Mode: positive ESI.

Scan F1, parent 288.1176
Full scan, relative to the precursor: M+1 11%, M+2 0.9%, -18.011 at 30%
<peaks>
	270.1064 [7.78] C11H16N3O5+ (loss of H2O)
	245.1521 [5.22]
	225.1063 [6.13]
	224.1033 [8.87]
	211.1060 [5.31] C10H15N2O3+ (loss of CH3NO3)
	200.0487 [5.58]
	174.0952 [5.95]
	173.0923 [46.19] C7H13N2O3+ (loss of C4H5NO3)
	156.0341 [5.12]
	146.0654 [6.22]
	145.0595 [7.04] C5H9N2O3+ (loss of C6H9NO3)
	131.9496 [5.31]
	117.0744 [18.03]
	116.0702 [35.33] C5H10NO2+ (loss of C6H8N2O4)
	99.0047 [5.58]
	84.0433 [5.31] C4H6NO+
	70.0650 [100.00] C4H8N+
	70.0288 [20.21] C3H4NO+
	58.0655 [5.86] C3H8N+
	56.0479 [8.69]
	46.0285 [9.24] CH4NO+
	43.0175 [6.22] C2H3O+
</peaks>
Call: Ion C11H18N3O6+, likely [M+H]+ of C11H17N3O6; structure open. (p = 0.94). It comes off at 3.2 min. Energy setting: 20.
Structure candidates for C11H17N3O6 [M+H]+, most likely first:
- Asp-Gly-Pro, NC(CC(=O)O)C(=O)NCC(=O)N1CCCC1C(=O)O 0.22
- NC(CC(=O)NCC(=O)N1CCCC1C(=O)O)C(=O)O (in silico) 0.14
- other 0.64

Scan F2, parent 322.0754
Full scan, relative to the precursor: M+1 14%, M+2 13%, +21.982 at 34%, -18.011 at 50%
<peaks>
	276.0714 [10.22] C10H14NO8+ (loss of CH2O2)
	258.0594 [35.52] C10H12NO7+ (loss of CH2O2 + H2O)
	240.0499 [46.53] C10H10NO6+ (loss of CH6O4)
	222.0402 [30.00]
	212.0554 [100.00] C9H10NO5+ (loss of C2H6O5)
	194.0442 [88.62] C9H8NO4+ (loss of C2H8O6)
	184.0605 [9.95] C8H10NO4+ (loss of C3H6O6)
	176.0323 [16.83]
	174.0385 [10.91] C6H8NO5+ (loss of C5H8O5)
	166.0497 [22.92] C8H8NO3+ (loss of C3H8O7)
	156.0286 [11.86] C6H6NO4+ (loss of C5H10O6)
	152.0341 [8.68] C7H6NO3+ (loss of C4H10O7)
	148.0388 [11.59] C8H6NO2+ (loss of C3H10O8)
	138.0179 [19.43] C6H4NO3+ (loss of C5H12O7)
	131.0530 [6.46]
	130.0493 [12.60] C5H8NO3+ (loss of C6H8O7)
	120.0438 [7.84] C7H6NO+
	111.0062 [9.37]
	84.0444 [28.81] C4H6NO+
	56.0499 [47.17] C3H6N+
	43.0183 [12.02] C2H3O+
	41.0394 [9.21]
</peaks>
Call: Ion C11H16NO10+, likely [M+H]+ of C11H15NO10; structure open. Likely class: Carboxylic acids and derivatives. (p = 0.96). It comes off at 3.3 min. Energy setting: 20.
Structure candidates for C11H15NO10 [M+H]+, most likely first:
- O=C(O)CCC(NC(=O)CC(O)(CC(=O)O)C(=O)O)C(=O)O 0.30
- O=C(O)CCC(NC(=O)C(O)(CC(=O)O)CC(=O)O)C(=O)O 0.23
- NC(CCC(=O)O)C(=O)OC(CC(=O)O)(CC(=O)O)C(=O)O 0.05
- other 0.42

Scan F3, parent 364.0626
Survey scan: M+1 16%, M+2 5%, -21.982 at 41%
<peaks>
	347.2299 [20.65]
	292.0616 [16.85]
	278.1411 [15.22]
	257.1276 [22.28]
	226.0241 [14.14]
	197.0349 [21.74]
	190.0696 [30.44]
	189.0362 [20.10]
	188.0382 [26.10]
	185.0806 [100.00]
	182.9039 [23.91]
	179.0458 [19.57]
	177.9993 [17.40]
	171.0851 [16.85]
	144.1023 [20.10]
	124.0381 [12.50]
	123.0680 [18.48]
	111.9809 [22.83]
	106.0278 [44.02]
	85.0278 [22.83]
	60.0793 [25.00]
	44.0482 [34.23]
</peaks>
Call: Unknown. It comes off at 3.4 min. Energy setting: 20.

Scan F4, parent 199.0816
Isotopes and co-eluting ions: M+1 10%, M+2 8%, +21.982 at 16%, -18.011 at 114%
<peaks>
	181.0717 [20.28] C7H9N4O2+ (loss of H2O)
	171.0863 [30.42] C6H11N4O2+ (loss of CO)
	157.0705 [31.35] C5H9N4O2+ (loss of C2H2O)
	156.0809 [17.97]
	156.0635 [77.44] C5H8N4O2+•
	152.0523 [24.89]
	124.0499 [31.79] C5H6N3O+ (loss of C2H5NO2)
	110.0690 [17.05]
	84.0584 [16.13]
	83.0623 [23.05]
	70.0651 [22.58] C4H8N+ (loss of C3H3N3O3)
	69.0446 [32.25] C3H5N2+ (loss of C4H6N2O3)
	60.0451 [23.05] C2H6NO+ (loss of C5H5N3O2)
	58.0537 [32.25]
	57.0460 [23.96]
	56.0497 [22.12] C3H6N+ (loss of C4H5N3O3)
	55.0294 [11.98] C2H3N2+ (loss of C5H8N2O3)
	52.0185 [14.75] C3H2N+ (loss of C4H9N3O3)
	44.0376 [17.05]
	44.0325 [21.20]
	43.0294 [100.00]
	42.0386 [17.05]
</peaks>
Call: Ion formula C7H11N4O3+; adduct and structure open. (p = 0.91). It comes off at 3.5 min. Energy setting: 20.

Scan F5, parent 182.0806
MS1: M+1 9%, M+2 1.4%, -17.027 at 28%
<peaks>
	136.0869 [34.96]
	136.0745 [100.00] C8H10NO+ (loss of CH2O2)
	124.0479 [50.49]
	123.0434 [40.77] C7H7O2+ (loss of C2H5NO)
	95.0472 [34.96]
	92.0556 [28.15]
	77.0390 [46.61] C6H5+ (loss of C3H7NO3)
	69.0444 [35.91]
	65.0378 [38.84] C5H5+ (loss of C4H7NO3)
	56.0498 [52.44] C3H6N+ (loss of C6H6O3)
	56.0301 [40.77]
	53.0400 [44.65]
	51.0224 [50.49] C4H3+ (loss of C5H9NO3)
	45.0336 [65.04] C2H5O+ (loss of C7H7NO2)
	43.0271 [50.49]
</peaks>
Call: Ion formula C9H12NO3+; adduct and structure open. (p = 0.94). It comes off at 3.3 min. Energy setting: 20.
Structure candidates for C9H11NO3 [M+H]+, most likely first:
- Tyrosine, NC(Cc1ccc(O)cc1)C(=O)O 0.17
- Adrenalone, CNCC(=O)c1ccc(O)c(O)c1 0.09
- 3-Hydroxyphenylalanine, NC(Cc1cccc(O)c1)C(=O)O 0.07
- other 0.67

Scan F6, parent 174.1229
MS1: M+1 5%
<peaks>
	87.0438 [11.22] C4H7O2+ (loss of C3H9N3)
	71.0605 [7.04] C3H7N2+ (loss of C4H9NO2)
	46.0652 [100.00] C2H8N+ (loss of C5H8N2O2)
	45.0335 [11.26] C2H5O+ (loss of C5H11N3O)
	43.0178 [16.25] C2H3O+ (loss of C5H13N3O)
	41.0379 [5.29] C3H5+ (loss of C4H11N3O2)
</peaks>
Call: Ion formula C7H16N3O2+; adduct and structure open. Likely class: Carboxylic acids and derivatives. (p = 0.99). It comes off at 3.4 min. Energy setting: 20.

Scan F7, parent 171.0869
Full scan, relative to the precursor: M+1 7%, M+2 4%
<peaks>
	171.0863 [9.25] C6H11N4O2+ precursor
	156.0643 [100.00] C5H8N4O2+•
	100.0738 [32.96]
	87.9525 [5.20]
	85.0581 [23.12]
	70.0289 [17.92] C3H4NO+ (loss of C3H7N3O)
	57.0332 [20.81] C3H5O+ (loss of C3H6N4O)
	56.0348 [46.24]
	44.9796 [27.73]
	43.0281 [26.59]
	42.0335 [31.23] C2H4N+ (loss of C4H7N3O2)
	42.0214 [31.79]
</peaks>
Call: Ion formula C6H11N4O2+; adduct and structure open. (p = 0.99). It comes off at 3.4 min. Energy setting: 20.

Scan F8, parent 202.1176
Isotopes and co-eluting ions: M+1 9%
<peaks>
	174.1226 [8.39] C7H16N3O2+ (loss of CO)
	174.0557 [4.07]
	158.1294 [10.42]
	115.0373 [6.61]
	71.0607 [100.00] C3H7N2+ (loss of C5H9NO3)
	71.0489 [59.13] C4H7O+ (loss of C4H9N3O2)
	70.0650 [95.51] C4H8N+ (loss of C4H8N2O3)
	69.0323 [4.92] C4H5O+ (loss of C4H11N3O2)
	58.9939 [5.08]
	58.0418 [6.44]
	57.0448 [27.54] C2H5N2+ (loss of C6H11NO3)
	56.9647 [5.68]
	56.0381 [6.95]
	53.0012 [4.83] C3HO+ (loss of C5H15N3O2)
	45.0324 [5.85] C2H5O+ (loss of C6H11N3O2)
	44.9974 [5.17] CHO2+ (loss of C7H15N3O)
	44.0494 [14.66] C2H6N+ (loss of C6H10N2O3)
	43.9890 [5.42]
	43.0547 [14.40] C3H7+ (loss of C5H9N3O3)
	43.0174 [5.17] C2H3O+ (loss of C6H13N3O2)
	42.0337 [9.41] C2H4N+ (loss of C6H12N2O3)
	41.0387 [17.88] C3H5+ (loss of C5H11N3O3)
</peaks>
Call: Ion C8H16N3O3+, likely [M+H]+ of C8H15N3O3; structure open. Likely class: Carboxylic acids and derivatives. (p = 0.96). It comes off at 3.2 min. Energy setting: 20.
Structure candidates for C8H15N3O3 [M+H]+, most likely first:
- 2-Oxo-5-(3,3-dimethylguanidine-1-yl)pentanoic acid, CN(C)C(N)=NCCCC(=O)C(=O)O 0.34
- 5-(3,3'-dimethylguanidino)-2-oxopentanoate, CN=C(NC)NCCCC(=O)C(=O)O 0.26
- CN(C)NC=NCCCC(=O)C(=O)O 0.05
- other 0.35

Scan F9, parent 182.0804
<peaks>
	147.0437 [60.01] C9H7O2+ (loss of H2O + NH3)
	136.0758 [57.52] C8H10NO+ (loss of CH2O2)
	135.9734 [11.25]
	123.1151 [11.25]
	123.0433 [70.02] C7H7O2+ (loss of C2H5NO)
	119.0491 [63.77] C8H7O+ (loss of CH5NO2)
	91.0551 [53.76]
	79.0301 [75.00]
	78.0330 [48.75] C5H4N+ (loss of C4H8O3)
	57.0451 [64.99]
	57.0335 [50.00] C3H5O+ (loss of C6H7NO2)
	53.0378 [42.50] C4H5+ (loss of C5H7NO3)
	51.0232 [100.00] C4H3+ (loss of C5H9NO3)
	43.0292 [57.52]
	41.0411 [26.25]
</peaks>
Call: Ion formula C9H12NO3+; adduct and structure open. (p = 0.99). It comes off at 3.3 min. Energy setting: 20.
Structure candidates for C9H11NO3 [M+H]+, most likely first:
- Tyrosine, NC(Cc1ccc(O)cc1)C(=O)O 0.44
- o-Tyrosine, NC(Cc1ccccc1O)C(=O)O 0.05
- 3-Hydroxyphenylalanine, NC(Cc1cccc(O)c1)C(=O)O 0.03
- other 0.48

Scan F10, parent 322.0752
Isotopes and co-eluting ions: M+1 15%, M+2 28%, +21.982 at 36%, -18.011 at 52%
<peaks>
	276.0685 [13.85]
	259.0619 [6.09]
	258.0596 [25.15] C10H12NO7+ (loss of CH2O2 + H2O)
	240.0492 [45.21] C10H10NO6+ (loss of CH6O4)
	222.0394 [12.89] C10H8NO5+ (loss of CH8O5)
	213.0563 [6.71]
	212.0548 [100.00] C9H10NO5+ (loss of C2H6O5)
	195.0476 [7.68]
	194.0442 [78.27] C9H8NO4+ (loss of C2H8O6)
	176.0336 [16.82] C9H6NO3+ (loss of C2H10O7)
	174.0384 [14.86] C6H8NO5+ (loss of C5H8O5)
	166.0495 [15.16] C8H8NO3+ (loss of C3H8O7)
	156.0289 [15.62] C6H6NO4+ (loss of C5H10O6)
	148.0380 [23.61] C8H6NO2+ (loss of C3H10O8)
	145.0487 [9.38] C6H9O4+ (loss of C5H7NO6)
	138.0176 [8.91] C6H4NO3+ (loss of C5H12O7)
	130.0485 [28.86] C5H8NO3+ (loss of C6H8O7)
	105.0323 [7.79] C7H5O+
	85.0277 [8.64] C4H5O2+
	84.0438 [49.61] C4H6NO+
	56.0494 [18.59] C3H6N+
	43.0182 [7.41] C2H3O+
</peaks>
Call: Ion C11H16NO10+, likely [M+H]+ of C11H15NO10; structure open. Likely class: Carboxylic acids and derivatives. (p = 0.96). It comes off at 3.5 min. Energy setting: 20.
Structure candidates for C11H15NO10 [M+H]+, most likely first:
- O=C(O)CCC(NC(=O)CC(O)(CC(=O)O)C(=O)O)C(=O)O 0.30
- O=C(O)CCC(NC(=O)C(O)(CC(=O)O)CC(=O)O)C(=O)O 0.23
- NC(CCC(=O)O)C(=O)OC(CC(=O)O)(CC(=O)O)C(=O)O 0.05
- other 0.42

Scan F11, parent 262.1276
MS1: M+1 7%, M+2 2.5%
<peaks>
	203.0531 [23.16]
	185.0510 [20.35]
	172.9946 [23.16]
	144.1008 [16.49] C7H14NO2+ (loss of C4H6O4)
	114.0667 [38.60]
	99.0421 [14.04]
	87.0322 [15.78]
	85.0289 [83.84] C4H5O2+ (loss of C7H15NO4)
	84.0797 [13.33] C5H10N+ (loss of C6H10O6)
	70.0654 [27.03] C4H8N+ (loss of C7H12O6)
	60.0802 [97.22] C3H10N+
	59.0732 [100.00]
	58.0645 [28.76] C3H8N+
	55.9347 [15.78]
	55.0588 [21.75]
	55.0179 [14.38] C3H3O+
	45.0340 [35.79] C2H5O+
	44.0493 [36.13] C2H6N+
	43.0176 [25.27] C2H3O+
	42.0343 [36.13] C2H4N+
	41.0382 [24.56] C3H5+
	40.9713 [18.25]
</peaks>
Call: Level 3: CAR 4:1;O2 | C11H19NO6 | [M+H]+. It comes off at 3.3 min. Energy setting: 20.

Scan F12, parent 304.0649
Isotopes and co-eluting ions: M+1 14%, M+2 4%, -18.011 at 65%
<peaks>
	240.0544 [25.07]
	222.0384 [19.67] C10H8NO5+ (loss of CH6O4)
	212.0521 [21.35]
	194.0433 [52.54] C9H8NO4+ (loss of C2H6O5)
	174.0378 [25.76]
	148.0599 [79.35] C5H10NO4+ (loss of C6H4O5)
	148.0398 [19.67]
	130.0485 [25.07] C5H8NO3+ (loss of C6H6O6)
	102.0544 [34.91] C4H8NO2+
	88.0382 [33.23] C3H6NO2+
	85.0265 [23.39]
	84.0443 [27.47] C4H6NO+
	70.0286 [20.68] C3H4NO+
	69.9970 [18.31]
	67.0182 [19.32] C4H3O+
	60.0821 [18.98]
	56.0497 [100.00] C3H6N+
	53.0016 [22.03] C3HO+
	46.0325 [20.00]
	45.0335 [19.67] C2H5O+
	45.0215 [21.02]
	43.0173 [46.78] C2H3O+
</peaks>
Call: Tentative composition C11H14NO9+. Likely class: Carboxylic acids and derivatives. (p = 0.80). It comes off at 3.3 min. Energy setting: 20.

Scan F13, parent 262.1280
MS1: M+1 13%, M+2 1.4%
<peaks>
	262.1275 [75.10] C11H20NO6+ precursor
	204.0538 [13.44]
	156.1275 [13.44]
	144.1024 [20.56]
	141.9573 [21.34]
	138.0538 [19.76] C7H8NO2+ (loss of C4H12O4)
	114.0654 [17.79]
	99.0422 [15.81]
	85.0282 [100.00] C4H5O2+ (loss of C7H15NO4)
	72.0797 [23.32] C4H10N+ (loss of C7H10O6)
	69.0315 [15.01]
	61.0100 [16.21]
	60.0917 [24.51]
	60.0815 [89.75]
	59.0716 [16.99]
	58.0640 [37.55] C3H8N+
	57.0329 [14.62] C3H5O+
	44.9912 [14.23]
	44.0537 [20.56]
	44.0489 [15.42] C2H6N+
	43.0167 [22.13] C2H3O+
	41.0378 [27.66] C3H5+
</peaks>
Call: Lipid: CAR 4:1;O2 (C11H19NO6, [M+H]+). It comes off at 3.3 min. Energy setting: 20.

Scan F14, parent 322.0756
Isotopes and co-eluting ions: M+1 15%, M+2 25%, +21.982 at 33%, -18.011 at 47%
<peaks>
	258.0597 [39.82] C10H12NO7+ (loss of CH2O2 + H2O)
	241.0513 [7.51]
	240.0495 [45.68] C10H10NO6+ (loss of CH6O4)
	230.0658 [7.76] C9H12NO6+ (loss of C2H4O4)
	222.0395 [29.44] C10H8NO5+ (loss of CH8O5)
	213.0571 [11.51]
	212.0554 [100.00] C9H10NO5+ (loss of C2H6O5)
	194.0441 [74.12] C9H8NO4+ (loss of C2H8O6)
	176.0342 [27.81] C9H6NO3+ (loss of C2H10O7)
	174.0392 [20.61] C6H8NO5+ (loss of C5H8O5)
	166.0488 [9.54] C8H8NO3+ (loss of C3H8O7)
	156.0301 [25.88]
	152.0340 [6.23] C7H6NO3+ (loss of C4H10O7)
	148.0386 [22.27] C8H6NO2+ (loss of C3H10O8)
	138.0174 [13.11] C6H4NO3+ (loss of C5H12O7)
	130.0485 [14.44] C5H8NO3+ (loss of C6H8O7)
	129.0197 [7.57]
	120.0445 [14.25] C7H6NO+
	84.0439 [58.79] C4H6NO+
	68.9969 [6.81] C3HO2+
	56.0495 [37.16] C3H6N+
	43.0175 [24.62] C2H3O+
</peaks>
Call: Ion C11H16NO10+, likely [M+H]+ of C11H15NO10; structure open. Likely class: Carboxylic acids and derivatives. (p = 0.96). It comes off at 3.5 min. Energy setting: 20.
Structure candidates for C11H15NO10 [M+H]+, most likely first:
- O=C(O)CCC(NC(=O)CC(O)(CC(=O)O)C(=O)O)C(=O)O 0.30
- O=C(O)CCC(NC(=O)C(O)(CC(=O)O)CC(=O)O)C(=O)O 0.23
- NC(CCC(=O)O)C(=O)OC(CC(=O)O)(CC(=O)O)C(=O)O 0.05
- other 0.42

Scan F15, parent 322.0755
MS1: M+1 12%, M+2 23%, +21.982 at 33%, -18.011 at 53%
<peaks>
	258.0595 [25.88] C10H12NO7+ (loss of CH2O2 + H2O)
	241.0514 [7.53]
	240.0489 [36.82] C10H10NO6+ (loss of CH6O4)
	226.0337 [8.48] C9H8NO6+ (loss of C2H8O4)
	222.0374 [19.60]
	213.0568 [9.83]
	212.0546 [100.00] C9H10NO5+ (loss of C2H6O5)
	195.0469 [9.53]
	194.0440 [80.42] C9H8NO4+ (loss of C2H8O6)
	180.0270 [7.93]
	176.0328 [10.27] C9H6NO3+ (loss of C2H10O7)
	166.0487 [15.47] C8H8NO3+ (loss of C3H8O7)
	156.0276 [19.60] C6H6NO4+ (loss of C5H10O6)
	148.0386 [16.76] C8H6NO2+ (loss of C3H10O8)
	145.0478 [9.63]
	138.0181 [10.42] C6H4NO3+ (loss of C5H12O7)
	130.0500 [28.08] C5H8NO3+ (loss of C6H8O7)
	120.0432 [16.46] C7H6NO+
	102.0546 [13.92] C4H8NO2+
	84.0444 [32.23] C4H6NO+
	56.0493 [11.52] C3H6N+
	43.0184 [9.03] C2H3O+
</peaks>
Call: Ion C11H16NO10+, likely [M+H]+ of C11H15NO10; structure open. Likely class: Carboxylic acids and derivatives. (p = 0.96). It comes off at 3.5 min. Energy setting: 20.
Structure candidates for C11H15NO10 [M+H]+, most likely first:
- O=C(O)CCC(NC(=O)CC(O)(CC(=O)O)C(=O)O)C(=O)O 0.30
- O=C(O)CCC(NC(=O)C(O)(CC(=O)O)CC(=O)O)C(=O)O 0.23
- NC(CCC(=O)O)C(=O)OC(CC(=O)O)(CC(=O)O)C(=O)O 0.05
- other 0.42

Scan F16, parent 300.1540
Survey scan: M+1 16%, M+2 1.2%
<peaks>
	300.1583 [4.38]
	169.1157 [7.67]
	168.1129 [100.00] C8H14N3O+ (loss of C5H8O4)
	155.0101 [4.20]
	150.1023 [10.60] C8H12N3+ (loss of C5H10O5)
	149.0441 [4.20] C5H9O5+ (loss of C8H13N3)
	145.0667 [5.11]
	125.0236 [4.57] C6H5O3+ (loss of C7H17N3O2)
	124.0742 [5.02]
	112.0865 [15.71] C5H10N3+ (loss of C8H12O5)
	95.0708 [4.75]
	95.0597 [37.08] C5H7N2+
	68.0488 [4.20] C4H6N+
	57.0697 [4.20] C4H9+
	57.0335 [10.50] C3H5O+
	55.0521 [4.20]
	55.0182 [4.75] C3H3O+
	44.0499 [13.61] C2H6N+
	41.0394 [8.31] C3H5+
</peaks>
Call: Ion C13H22N3O5+, likely [M+H]+ of C13H21N3O5; structure open. (p = 0.80). It comes off at 3.2 min. Energy setting: 20.
Structure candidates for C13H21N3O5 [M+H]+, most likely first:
- CCC(=O)NCCc1cn(C2OC(CO)C(O)C2O)cn1 0.41
- other 0.59

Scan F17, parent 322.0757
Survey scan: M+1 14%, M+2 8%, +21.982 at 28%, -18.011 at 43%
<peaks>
	276.0721 [15.21]
	258.0615 [14.33]
	240.0507 [50.05]
	222.0390 [27.66] C10H8NO5+ (loss of CH8O5)
	213.0578 [8.91]
	212.0540 [68.41] C9H10NO5+ (loss of C2H6O5)
	195.0483 [8.51]
	194.0447 [51.76] C9H8NO4+ (loss of C2H8O6)
	188.0396 [6.56] C3H10NO8+ (loss of C8H6O2)
	176.0328 [13.12] C9H6NO3+ (loss of C2H10O7)
	174.0404 [11.92]
	166.0494 [6.63] C8H8NO3+ (loss of C3H8O7)
	156.0289 [8.04] C6H6NO4+ (loss of C5H10O6)
	130.0514 [11.12]
	120.0434 [10.78] C7H6NO+
	102.0553 [7.57] C4H8NO2+
	84.0441 [48.02] C4H6NO+
	68.9971 [16.00] C3HO2+
	67.0165 [7.70]
	56.0494 [100.00] C3H6N+
	43.0178 [27.39] C2H3O+
	41.0389 [7.23] C3H5+
</peaks>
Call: Ion C11H16NO10+, likely [M+H]+ of C11H15NO10; structure open. Likely class: Carboxylic acids and derivatives. (p = 0.97). It comes off at 3.2 min. Energy setting: 20.
Structure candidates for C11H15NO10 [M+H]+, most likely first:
- O=C(O)CCC(NC(=O)CC(O)(CC(=O)O)C(=O)O)C(=O)O 0.10
- O=C(O)CCC(NC(=O)C(O)(CC(=O)O)CC(=O)O)C(=O)O 0.07
- other 0.83

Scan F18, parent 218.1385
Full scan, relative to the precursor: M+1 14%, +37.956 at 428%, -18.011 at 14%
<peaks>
	218.1387 [11.58] C10H20NO4+ precursor
	173.0723 [13.28]
	159.0630 [5.08]
	108.0600 [14.97]
	86.0320 [7.34]
	85.0282 [100.00] C4H5O2+ (loss of C6H15NO2)
	60.0829 [13.56]
	57.0332 [22.31] C3H5O+ (loss of C7H15NO3)
	56.0485 [15.54] C3H6N+ (loss of C7H14O4)
	44.0502 [11.58] C2H6N+ (loss of C8H14O4)
	42.0359 [16.66]
	41.0381 [15.82] C3H5+ (loss of C7H15NO4)
</peaks>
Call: Ion formula C10H20NO4+; adduct and structure open. (p = 0.95). It comes off at 3.4 min. Energy setting: 20.

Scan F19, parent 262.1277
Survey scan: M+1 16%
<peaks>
	262.1294 [56.88] C11H20NO6+ precursor
	226.1137 [8.81]
	218.1356 [13.10]
	215.1387 [12.62]
	203.0515 [10.71]
	200.1291 [10.24]
	180.0603 [10.47]
	173.0661 [14.05]
	167.0349 [9.52]
	144.1019 [12.14] C7H14NO2+ (loss of C4H6O4)
	103.0372 [14.05]
	85.0641 [12.14] C5H9O+ (loss of C6H11NO5)
	85.0282 [56.69] C4H5O2+ (loss of C7H15NO4)
	72.0475 [10.47]
	60.0805 [100.00] C3H10N+
	60.0471 [20.72]
	59.0719 [48.34]
	58.0712 [23.57]
	58.0645 [22.38] C3H8N+
	57.0332 [33.81] C3H5O+
	43.0182 [30.25] C2H3O+
	42.0335 [11.43] C2H4N+
</peaks>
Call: [M+H]+ of CAR 4:1;O2, C11H19NO6 (rule-based lipid annotation). It comes off at 3.2 min. Energy setting: 20.

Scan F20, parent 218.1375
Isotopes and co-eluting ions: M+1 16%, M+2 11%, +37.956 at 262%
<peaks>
	123.9922 [5.66]
	85.0287 [42.14] C4H5O2+ (loss of C6H15NO2)
	70.0271 [16.36]
	60.0811 [100.00] C3H10N+ (loss of C7H10O4)
	58.0655 [29.57] C3H8N+ (loss of C7H12O4)
	57.0695 [6.29] C4H9+ (loss of C6H11NO4)
	57.0322 [47.80]
	56.0497 [25.15] C3H6N+ (loss of C7H14O4)
	55.9333 [23.27]
	44.9973 [45.92] CHO2+ (loss of C9H19NO2)
	43.0538 [35.84] C3H7+ (loss of C7H13NO4)
	43.0186 [37.74] C2H3O+ (loss of C8H17NO3)
	42.0351 [36.47]
	41.0383 [23.90] C3H5+ (loss of C7H15NO4)
	40.9867 [27.05]
</peaks>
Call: Ion formula C10H20NO4+; adduct and structure open. (p = 0.99). It comes off at 3.5 min. Energy setting: 20.

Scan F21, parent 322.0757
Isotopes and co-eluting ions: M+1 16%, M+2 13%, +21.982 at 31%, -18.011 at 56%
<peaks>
	276.0692 [9.08]
	258.0596 [29.03] C10H12NO7+ (loss of CH2O2 + H2O)
	241.0540 [5.29]
	240.0495 [45.31] C10H10NO6+ (loss of CH6O4)
	222.0395 [34.81] C10H8NO5+ (loss of CH8O5)
	213.0587 [12.62]
	212.0548 [100.00] C9H10NO5+ (loss of C2H6O5)
	194.0445 [67.43] C9H8NO4+ (loss of C2H8O6)
	184.0596 [5.29] C8H10NO4+ (loss of C3H6O6)
	176.0338 [17.82] C9H6NO3+ (loss of C2H10O7)
	174.0393 [14.58] C6H8NO5+ (loss of C5H8O5)
	166.0499 [7.33] C8H8NO3+ (loss of C3H8O7)
	156.0287 [13.77] C6H6NO4+ (loss of C5H10O6)
	152.0334 [14.32] C7H6NO3+ (loss of C4H10O7)
	138.0182 [8.48] C6H4NO3+ (loss of C5H12O7)
	130.0494 [23.45] C5H8NO3+ (loss of C6H8O7)
	120.0439 [9.76] C7H6NO+
	102.0567 [7.12]
	84.0449 [44.58] C4H6NO+
	56.0495 [24.04] C3H6N+
	43.0177 [17.86] C2H3O+
	41.0385 [7.76] C3H5+
</peaks>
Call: Ion C11H16NO10+, likely [M+H]+ of C11H15NO10; structure open. Likely class: Carboxylic acids and derivatives. (p = 0.97). It comes off at 3.3 min. Energy setting: 20.
Structure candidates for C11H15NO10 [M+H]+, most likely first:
- O=C(O)CCC(NC(=O)CC(O)(CC(=O)O)C(=O)O)C(=O)O 0.30
- O=C(O)CCC(NC(=O)C(O)(CC(=O)O)CC(=O)O)C(=O)O 0.23
- NC(CCC(=O)O)C(=O)OC(CC(=O)O)(CC(=O)O)C(=O)O 0.05
- other 0.42

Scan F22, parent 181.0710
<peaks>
	124.0601 [27.88]
	123.0435 [22.40]
	111.0540 [22.95] C5H7N2O+ (loss of C2H2N2O)
	97.0758 [28.96] C5H9N2+ (loss of C2N2O2)
	95.0565 [19.13]
	69.0443 [27.88] C3H5N2+ (loss of C4H4N2O2)
	67.0414 [34.96]
	63.9179 [4.92]
	42.0409 [32.25]
	42.0337 [100.00] C2H4N+ (loss of C5H5N3O2)
	40.0175 [21.31] C2H2N+ (loss of C5H7N3O2)
</peaks>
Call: Ion C7H9N4O2+, likely [M+H]+ of C7H8N4O2; structure open. (p = 0.95). It comes off at 3.4 min. Energy setting: 20.
Structure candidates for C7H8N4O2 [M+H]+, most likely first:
- Paraxanthine, Cn1c(O)nc2ncn(C)c2c1=O 0.29
- 3,9-dimethylpurine-2,6-dione, Cn1cnc2c(=O)[nH]c(=O)n(C)c21 0.04
- Theobromine, Cn1cnc2c1c(=O)[nH]c(=O)n2C 0.04
- other 0.63

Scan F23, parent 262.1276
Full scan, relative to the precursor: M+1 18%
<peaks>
	262.1270 [40.70] C11H20NO6+ precursor
	215.1391 [12.29]
	197.1012 [8.74] C7H17O6+ (loss of C4H3N)
	185.0420 [10.93]
	179.0011 [13.94]
	162.1127 [9.01] C7H16NO3+ (loss of C4H4O3)
	145.1060 [9.84]
	144.9565 [8.74]
	144.1003 [21.58]
	129.0782 [12.29]
	116.9853 [9.01]
	114.0667 [13.94]
	102.9476 [10.66]
	85.0288 [51.07] C4H5O2+ (loss of C7H15NO4)
	70.9945 [9.29]
	60.0810 [100.00] C3H10N+
	59.0723 [39.89]
	58.0644 [53.81] C3H8N+
	57.0332 [21.58] C3H5O+
	55.9323 [18.85]
	45.0343 [19.40] C2H5O+
	43.0172 [52.20] C2H3O+
</peaks>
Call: [M+H]+ of CAR 4:1;O2, C11H19NO6 (rule-based lipid annotation). It comes off at 3.3 min. Energy setting: 20.

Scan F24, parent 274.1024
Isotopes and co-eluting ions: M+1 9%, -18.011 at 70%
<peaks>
	274.1020 [100.00] C10H16N3O6+ precursor
	228.0948 [14.12]
	196.0704 [15.64] C8H10N3O3+ (loss of C2H6O3)
	184.1071 [6.81] C8H14N3O2+ (loss of C2H2O4)
	158.0929 [7.06]
	141.0664 [14.00]
	134.0448 [9.96] C4H8NO4+ (loss of C6H8N2O2)
	125.0703 [25.34] C6H9N2O+ (loss of C4H7NO5)
	113.0708 [9.84] C5H9N2O+ (loss of C5H7NO5)
	86.0964 [6.43] C5H12N+ (loss of C5H4N2O6)
	86.0595 [8.95] C4H8NO+ (loss of C6H8N2O5)
	73.0286 [15.00] C3H5O2+
	70.0648 [50.05] C4H8N+
	68.0497 [13.49] C4H6N+
	57.0698 [6.93] C4H9+
	56.0489 [6.30] C3H6N+
	46.0281 [7.19] CH4NO+
	45.0336 [23.71] C2H5O+
	44.0695 [9.08]
	43.0535 [7.57] C3H7+
	42.0337 [9.46] C2H4N+
	41.0384 [28.37] C3H5+
</peaks>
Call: C10H16N3O6+ fits the precursor and fragments; [M+H]+ of C10H15N3O6. Structure not assigned. It comes off at 3.2 min. Energy setting: 20.

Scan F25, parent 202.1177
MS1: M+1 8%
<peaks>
	202.1195 [4.45] C8H16N3O3+ precursor
	174.1267 [4.20]
	158.1309 [5.70]
	71.0602 [100.00] C3H7N2+ (loss of C5H9NO3)
	71.0486 [29.37] C4H7O+ (loss of C4H9N3O2)
	70.0648 [57.67] C4H8N+ (loss of C4H8N2O3)
	69.0326 [11.65] C4H5O+ (loss of C4H11N3O2)
	57.0445 [30.37] C2H5N2+ (loss of C6H11NO3)
	56.0365 [6.38]
	44.0495 [26.93] C2H6N+ (loss of C6H10N2O3)
	43.0618 [4.13]
	43.0550 [15.28] C3H7+ (loss of C5H9N3O3)
	42.0334 [8.45] C2H4N+ (loss of C6H12N2O3)
</peaks>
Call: Ion C8H16N3O3+, likely [M+H]+ of C8H15N3O3; structure open. Likely class: Carboxylic acids and derivatives. (p = 0.96). It comes off at 3.2 min. Energy setting: 20.
Structure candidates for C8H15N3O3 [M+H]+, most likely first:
- 2-Oxo-5-(3,3-dimethylguanidine-1-yl)pentanoic acid, CN(C)C(N)=NCCCC(=O)C(=O)O 0.34
- 5-(3,3'-dimethylguanidino)-2-oxopentanoate, CN=C(NC)NCCCC(=O)C(=O)O 0.26
- CN(C)NC=NCCCC(=O)C(=O)O 0.05
- other 0.35

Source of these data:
Organism or sample type: Homo sapiens
Mass spectrometer: Bruker TIMS tof MS
Material: urine
Extract: FASP residue (concentrate)
Sample: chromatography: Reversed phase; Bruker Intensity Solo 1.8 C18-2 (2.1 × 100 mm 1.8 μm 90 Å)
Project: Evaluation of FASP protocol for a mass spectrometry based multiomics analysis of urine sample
